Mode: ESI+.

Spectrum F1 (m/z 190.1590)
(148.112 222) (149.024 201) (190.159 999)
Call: Composition C13H20N+; not identified further. Confidence 1.00. Elutes at 473 s.
Chance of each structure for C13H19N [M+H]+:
- 3,3-dimethyl-6-propan-2-yl-1,2-dihydroindole, CC(C)c1ccc2c(c1)NCC2(C)C: 4%
- 2-methyl-8-propan-2-yl-1,2,3,4-tetrahydroquinoline, CC1CCc2cccc(C(C)C)c2N1: 4%
- 3,3-dimethyl-7-propan-2-yl-1,2-dihydroindole, CC(C)c1cccc2c1NCC2(C)C: 4%
- not listed: 88%
Assigned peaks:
- 190.159 = C13H20N+ (precursor)
- 148.112 = C10H14N+ (loss of C3H6)

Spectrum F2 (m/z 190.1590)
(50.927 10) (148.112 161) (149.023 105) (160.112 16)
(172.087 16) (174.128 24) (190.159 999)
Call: Composition C13H20N+; not identified further. Confidence 1.00. Elutes at 495 s.
Chance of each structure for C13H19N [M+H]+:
- 3,3-dimethyl-6-propan-2-yl-1,2-dihydroindole, CC(C)c1ccc2c(c1)NCC2(C)C: 4%
- 2-methyl-8-propan-2-yl-1,2,3,4-tetrahydroquinoline, CC1CCc2cccc(C(C)C)c2N1: 4%
- 3,3-dimethyl-7-propan-2-yl-1,2-dihydroindole, CC(C)c1cccc2c1NCC2(C)C: 4%
- not listed: 88%
Assigned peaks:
- 190.159 = C13H20N+ (precursor)
- 174.128 = C12H16N+ (loss of CH4)
- 160.112 = C11H14N+ (loss of C2H6)
- 148.112 = C10H14N+ (loss of C3H6)

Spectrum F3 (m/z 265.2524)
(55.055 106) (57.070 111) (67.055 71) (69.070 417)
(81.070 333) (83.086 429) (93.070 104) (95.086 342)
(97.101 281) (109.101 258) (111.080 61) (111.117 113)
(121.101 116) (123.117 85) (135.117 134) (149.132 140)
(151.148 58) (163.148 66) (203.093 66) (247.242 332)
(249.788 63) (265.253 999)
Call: [M+H-H2O]+ of FA 18:1, C18H34O2; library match, given at the level the spectrum supports. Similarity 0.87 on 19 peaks. Elutes at 499 s.
Assigned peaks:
- 265.253 = C18H33O+ (precursor)
- 247.242 = C18H31+ (loss of H2O)
- 163.148 = C12H19+
- 151.148 = C11H19+
- 149.132 = C11H17+
- 135.117 = C10H15+
- 123.117 = C9H15+
- 121.101 = C9H13+
- 111.117 = C8H15+
- 111.080 = C7H11O+
- 109.101 = C8H13+
- 97.101 = C7H13+
- 95.086 = C7H11+
- 93.070 = C7H9+
- 83.086 = C6H11+
- 81.070 = C6H9+
- 69.070 = C5H9+
- 67.055 = C5H7+
- 57.070 = C4H9+
- 55.055 = C4H7+

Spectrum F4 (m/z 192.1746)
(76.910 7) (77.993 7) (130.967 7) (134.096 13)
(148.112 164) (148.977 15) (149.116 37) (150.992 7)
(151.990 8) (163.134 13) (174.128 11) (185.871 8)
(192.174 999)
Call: Composition C13H22N+; not identified further. Confidence 1.00. Elutes at 526 s.
Assigned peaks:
- 192.174 = C13H22N+ (precursor)
- 148.112 = C10H14N+ (loss of C3H8)
- 134.096 = C9H12N+ (loss of C4H10)

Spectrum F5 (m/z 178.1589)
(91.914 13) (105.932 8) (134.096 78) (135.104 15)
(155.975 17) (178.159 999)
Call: C12H20N+; most likely C12H19N as [M+H]+. No structure assigned. Confidence 0.91. Elutes at 560 s.
Chance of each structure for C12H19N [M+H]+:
- 4-methyl-2,6-dipropylpyridine, CCCc1cc(C)cc(CCC)n1: 6%
- N,2,6-trimethyl-N-propylaniline, CCCN(C)c1c(C)cccc1C: 4%
- 5-ethyl-N-methyl-2-propan-2-ylaniline, CCc1ccc(C(C)C)c(NC)c1: 3%
- not listed: 87%
Assigned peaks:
- 178.159 = C12H20N+ (precursor)
- 135.104 = C9H13N+•
- 134.096 = C9H12N+ (loss of C3H8)

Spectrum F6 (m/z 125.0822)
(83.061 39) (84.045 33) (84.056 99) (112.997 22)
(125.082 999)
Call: Composition C5H9N4+; not identified further. Confidence 1.00. Elutes at 660 s.
Assigned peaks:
- 125.082 = C5H9N4+ (precursor)
- 84.056 = C3H6N3+ (loss of C2H3N)
- 83.061 = C4H7N2+ (loss of CH2N2)

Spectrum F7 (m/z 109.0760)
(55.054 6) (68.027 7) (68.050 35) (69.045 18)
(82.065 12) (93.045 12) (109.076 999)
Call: Composition C6H9N2+; not identified further. Confidence 1.00. Elutes at 702 s.
Assigned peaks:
- 109.076 = C6H9N2+ (precursor)
- 93.045 = C5H5N2+ (loss of CH4)
- 82.065 = C5H8N+ (loss of HCN)
- 69.045 = C3H5N2+ (loss of C3H4)
- 68.050 = C4H6N+ (loss of C2H3N)
- 55.054 = C4H7+ (loss of C2H2N2)

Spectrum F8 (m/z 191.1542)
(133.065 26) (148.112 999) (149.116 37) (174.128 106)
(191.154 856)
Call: C12H19N2+; most likely C12H18N2 as [M+H]+. No structure assigned. Confidence 0.96. Elutes at 705 s.
Assigned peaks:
- 191.154 = C12H19N2+ (precursor)
- 174.128 = C12H16N+ (loss of NH3)
- 148.112 = C10H14N+ (loss of C2H5N)

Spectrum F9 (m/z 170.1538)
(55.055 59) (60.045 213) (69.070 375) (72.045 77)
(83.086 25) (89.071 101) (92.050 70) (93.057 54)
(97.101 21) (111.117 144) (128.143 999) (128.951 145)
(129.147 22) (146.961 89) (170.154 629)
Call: Composition C10H20NO+; not identified further. Confidence 1.00. Elutes at 707 s.
Assigned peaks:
- 170.154 = C10H20NO+ (precursor)
- 128.143 = C8H18N+ (loss of C2H2O)
- 111.117 = C8H15+ (loss of C2H5NO)
- 72.045 = C3H6NO+ (loss of C7H14)
- 69.070 = C5H9+
- 60.045 = C2H6NO+
- 55.055 = C4H7+

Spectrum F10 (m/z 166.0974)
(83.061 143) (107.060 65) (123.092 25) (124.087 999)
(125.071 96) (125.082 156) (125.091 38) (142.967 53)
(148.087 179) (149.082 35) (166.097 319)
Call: C8H12N3O+; most likely C8H11N3O as [M+H]+. No structure assigned. Confidence 0.89. Elutes at 707 s.
Chance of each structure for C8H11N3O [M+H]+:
- N-(2,5-dimethylpyrimidin-4-yl)acetamide, CC(=O)Nc1nc(C)ncc1C (in silico): 9%
- CC(=O)Nc1cnc(C)nc1C (in silico): 4%
- CC(=O)Nc1nc(C)cnc1C (in silico): 4%
- not listed: 83%
Assigned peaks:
- 166.097 = C8H12N3O+ (precursor)
- 148.087 = C8H10N3+ (loss of H2O)
- 125.071 = C6H9N2O+ (loss of C2H3N)
- 124.087 = C6H10N3+ (loss of C2H2O)
- 107.060 = C6H7N2+ (loss of C2H5NO)
- 83.061 = C4H7N2+ (loss of C4H5NO)

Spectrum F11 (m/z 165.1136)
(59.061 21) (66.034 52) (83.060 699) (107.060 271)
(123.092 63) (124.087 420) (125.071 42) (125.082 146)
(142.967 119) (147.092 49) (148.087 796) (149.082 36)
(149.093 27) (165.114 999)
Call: Composition C8H13N4+; not identified further. Confidence 1.00. Elutes at 708 s.
Assigned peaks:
- 165.114 = C8H13N4+ (precursor)
- 149.082 = C7H9N4+ (loss of CH4)
- 148.087 = C8H10N3+ (loss of NH3)
- 125.082 = C5H9N4+ (loss of C3H4)
- 124.087 = C6H10N3+ (loss of C2H3N)
- 123.092 = C7H11N2+ (loss of CH2N2)
- 107.060 = C6H7N2+ (loss of C2H6N2)
- 83.060 = C4H7N2+ (loss of C4H6N2)
- 66.034 = C4H4N+ (loss of C4H9N3)

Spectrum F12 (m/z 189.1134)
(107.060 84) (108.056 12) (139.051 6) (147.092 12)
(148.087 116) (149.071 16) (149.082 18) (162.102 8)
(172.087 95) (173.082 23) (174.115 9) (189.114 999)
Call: Composition C10H13N4+; not identified further. Confidence 1.00. Elutes at 710 s.
Assigned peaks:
- 189.114 = C10H13N4+ (precursor)
- 173.082 = C9H9N4+ (loss of CH4)
- 172.087 = C10H10N3+ (loss of NH3)
- 162.102 = C9H12N3+ (loss of HCN)
- 149.082 = C7H9N4+ (loss of C3H4)
- 148.087 = C8H10N3+ (loss of C2H3N)
- 147.092 = C9H11N2+ (loss of CH2N2)
- 108.056 = C5H6N3+ (loss of C5H7N)
- 107.060 = C6H7N2+ (loss of C4H6N2)

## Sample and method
Sample origin: Rattus norvegicus
Acquired on: Q Exactive
Study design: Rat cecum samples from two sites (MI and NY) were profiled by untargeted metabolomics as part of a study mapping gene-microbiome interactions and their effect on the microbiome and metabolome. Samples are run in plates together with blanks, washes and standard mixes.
Extract: 50% MeOH
Material: cecum
Setting: site NY
Method: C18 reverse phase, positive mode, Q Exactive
Project: CMI - SEED - Cecum Metabolomics
